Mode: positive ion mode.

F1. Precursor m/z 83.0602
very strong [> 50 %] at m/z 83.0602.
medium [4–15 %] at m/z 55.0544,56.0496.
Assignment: Ion C4H7N2+, likely [M+H]+ of C4H6N2; structure open. Estimated probability 0.93. tR 8.9 min.
Candidates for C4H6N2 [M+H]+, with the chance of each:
- Fomepizole, Cc1cn[nH]c1, p=0.33
- 4-methylimidazole, Cc1cnc[nH]1, p=0.05
- N-methylpyrazole, Cn1cccn1, p=0.04
- 5-methyl-1H-pyrazole, Cc1ccn[nH]1, p=0.03
- 1-Methylimidazole, Cn1ccnc1, p=0.03
- not listed, p=0.52
Fragment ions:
- 56.0496: C3H6N+ (loss of HCN)
- 83.0602: C4H7N2+ precursor

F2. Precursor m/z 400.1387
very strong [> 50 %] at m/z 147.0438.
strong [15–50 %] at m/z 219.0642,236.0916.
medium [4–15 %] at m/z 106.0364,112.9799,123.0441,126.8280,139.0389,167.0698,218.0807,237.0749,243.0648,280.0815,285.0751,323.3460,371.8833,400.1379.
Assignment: Tentative composition C21H22NO7+. Estimated probability 0.81. tR 9.0 min.
Fragment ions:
- 123.0441: C7H7O2+
- 139.0389: C7H7O3+
- 147.0438: C9H7O2+
- 167.0698: C9H11O3+
- 218.0807: C12H12NO3+
- 219.0642: C12H11O4+
- 236.0916: C12H14NO4+
- 237.0749: C12H13O5+
- 243.0648: C14H11O4+
- 280.0815: C13H14NO6+
- 285.0751: C16H13O5+
- 400.1379: C21H22NO7+ precursor

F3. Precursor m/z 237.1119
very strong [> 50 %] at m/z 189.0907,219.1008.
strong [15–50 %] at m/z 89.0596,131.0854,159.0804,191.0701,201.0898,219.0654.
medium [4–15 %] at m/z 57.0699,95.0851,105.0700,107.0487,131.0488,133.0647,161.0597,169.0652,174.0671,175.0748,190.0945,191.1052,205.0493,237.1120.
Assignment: Ion C13H17O4+, likely [M+H]+ of C13H16O4; structure open. Estimated probability 0.96. tR 9.0 min.
Candidates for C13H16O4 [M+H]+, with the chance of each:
- COc1cc(C2OCC3COCC32)ccc1O, p=0.28
- COc1cc(C23COCC2COC3)ccc1O, p=0.14
- not listed, p=0.58
Fragment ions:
- 57.0699: C4H9+
- 89.0596: C4H9O2+
- 95.0851: C7H11+
- 105.0700: C8H9+
- 107.0487: C7H7O+
- 131.0488: C9H7O+
- 131.0854: C10H11+
- 133.0647: C9H9O+
- 159.0804: C11H11O+ (loss of C2H6O3)
- 161.0597: C10H9O2+ (loss of C3H8O2)
- 169.0652: C12H9O+ (loss of CH8O3)
- 175.0748: C11H11O2+ (loss of C2H6O2)
- 189.0907: C12H13O2+ (loss of CH4O2)
- 191.0701: C11H11O3+ (loss of C2H6O)
- 201.0898: C13H13O2+ (loss of 2 H2O)
- 219.1008: C13H15O3+ (loss of H2O)
- 237.1120: C13H17O4+ precursor

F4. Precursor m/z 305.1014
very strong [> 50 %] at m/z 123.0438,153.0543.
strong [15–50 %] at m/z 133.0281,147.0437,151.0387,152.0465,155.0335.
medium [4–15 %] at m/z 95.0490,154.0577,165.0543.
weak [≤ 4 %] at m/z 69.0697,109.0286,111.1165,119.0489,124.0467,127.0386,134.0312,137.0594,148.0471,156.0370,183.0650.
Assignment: Ion formula C16H17O6+; adduct and structure open. Estimated probability 1.00. tR 9.0 min.
Fragment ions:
- 95.0490: C6H7O+
- 123.0438: C7H7O2+
- 133.0281: C8H5O2+
- 147.0437: C9H7O2+
- 151.0387: C8H7O3+
- 152.0465: C8H8O3+•
- 153.0543: C8H9O3+
- 155.0335: C7H7O4+
- 165.0543: C9H9O3+

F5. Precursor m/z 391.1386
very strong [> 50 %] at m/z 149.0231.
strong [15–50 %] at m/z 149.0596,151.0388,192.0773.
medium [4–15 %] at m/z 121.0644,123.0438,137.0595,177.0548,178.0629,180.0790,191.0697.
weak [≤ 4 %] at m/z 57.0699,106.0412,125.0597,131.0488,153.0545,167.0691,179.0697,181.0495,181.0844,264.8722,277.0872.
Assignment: Ion C20H23O8+, likely [M+H]+ of C20H22O8; structure open. Estimated probability 0.93. tR 9.0 min.
Fragment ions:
- 121.0644: C8H9O+
- 123.0438: C7H7O2+
- 137.0595: C8H9O2+
- 149.0231: C8H5O3+
- 149.0596: C9H9O2+
- 151.0388: C8H7O3+
- 177.0548: C10H9O3+
- 191.0697: C11H11O3+
- 192.0773: C11H12O3+•

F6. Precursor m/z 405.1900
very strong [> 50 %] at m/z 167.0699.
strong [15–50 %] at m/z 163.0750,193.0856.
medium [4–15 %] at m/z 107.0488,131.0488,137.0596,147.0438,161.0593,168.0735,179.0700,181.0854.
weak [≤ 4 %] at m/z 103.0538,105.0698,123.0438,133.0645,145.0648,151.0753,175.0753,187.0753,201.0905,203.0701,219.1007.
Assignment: Ion formula C22H29O7+; adduct and structure open. Estimated probability 1.00. tR 8.9 min.
Fragment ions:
- 107.0488: C7H7O+
- 131.0488: C9H7O+
- 137.0596: C8H9O2+
- 147.0438: C9H7O2+
- 161.0593: C10H9O2+
- 163.0750: C10H11O2+
- 167.0699: C9H11O3+
- 179.0700: C10H11O3+
- 181.0854: C10H13O3+
- 193.0856: C11H13O3+

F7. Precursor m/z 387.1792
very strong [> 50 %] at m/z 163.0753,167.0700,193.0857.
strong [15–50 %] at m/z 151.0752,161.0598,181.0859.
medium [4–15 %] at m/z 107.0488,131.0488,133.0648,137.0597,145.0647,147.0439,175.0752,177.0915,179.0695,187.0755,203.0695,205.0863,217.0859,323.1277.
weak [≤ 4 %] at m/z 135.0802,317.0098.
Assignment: Ion formula C22H27O6+; adduct and structure open. Estimated probability 0.95. tR 8.9 min.
Candidates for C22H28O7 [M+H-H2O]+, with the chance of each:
- COCC=Cc1ccc(OC(CO)Cc2cc(OC)c(O)c(OC)c2)c(OC)c1 (in silico), p=0.12
- COCC=Cc1ccc(OC(COC)C(O)c2ccc(O)c(OC)c2)c(OC)c1, p=0.08
- not listed, p=0.80
Fragment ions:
- 107.0488: C7H7O+
- 131.0488: C9H7O+
- 133.0648: C9H9O+
- 137.0597: C8H9O2+
- 145.0647: C10H9O+
- 147.0439: C9H7O2+
- 151.0752: C9H11O2+
- 161.0598: C10H9O2+
- 163.0753: C10H11O2+
- 167.0700: C9H11O3+
- 175.0752: C11H11O2+
- 177.0915: C11H13O2+
- 179.0695: C10H11O3+
- 181.0859: C10H13O3+
- 187.0755: C12H11O2+
- 193.0857: C11H13O3+
- 203.0695: C12H11O3+
- 205.0863: C12H13O3+
- 217.0859: C13H13O3+
- 323.1277: C20H19O4+ (loss of C2H8O2)

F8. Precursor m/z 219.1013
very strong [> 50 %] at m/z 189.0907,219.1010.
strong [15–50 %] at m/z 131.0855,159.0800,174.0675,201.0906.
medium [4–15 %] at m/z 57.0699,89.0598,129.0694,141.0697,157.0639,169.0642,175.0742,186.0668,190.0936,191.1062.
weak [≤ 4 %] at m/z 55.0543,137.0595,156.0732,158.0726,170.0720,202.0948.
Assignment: Ion formula C13H15O3+; adduct and structure open. Estimated probability 1.00. May be an in-source fragment of F3. tR 9.0 min.
Fragment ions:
- 57.0699: C4H9+
- 129.0694: C10H9+ (loss of C3H6O3)
- 131.0855: C10H11+ (loss of C3H4O3)
- 141.0697: C11H9+ (loss of C2H6O3)
- 157.0639: C11H9O+ (loss of C2H6O2)
- 159.0800: C11H11O+ (loss of C2H4O2)
- 169.0642: C12H9O+ (loss of CH6O2)
- 174.0675: C11H10O2+•
- 175.0742: C11H11O2+ (loss of C2H4O)
- 189.0907: C12H13O2+ (loss of CH2O)
- 191.1062: C12H15O2+ (loss of CO)
- 201.0906: C13H13O2+ (loss of H2O)
- 219.1010: C13H15O3+ precursor

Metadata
Organisms in the study include: Aspergillaceae sp., Meruliaceae sp.
Mass spectrometer: Q Exactive Plus
Study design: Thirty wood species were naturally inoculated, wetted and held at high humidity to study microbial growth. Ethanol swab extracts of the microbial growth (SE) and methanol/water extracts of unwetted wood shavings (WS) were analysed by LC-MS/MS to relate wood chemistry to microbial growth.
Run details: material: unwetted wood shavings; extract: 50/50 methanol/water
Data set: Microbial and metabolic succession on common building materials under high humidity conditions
Keywords: metabolomics, built environment, wood
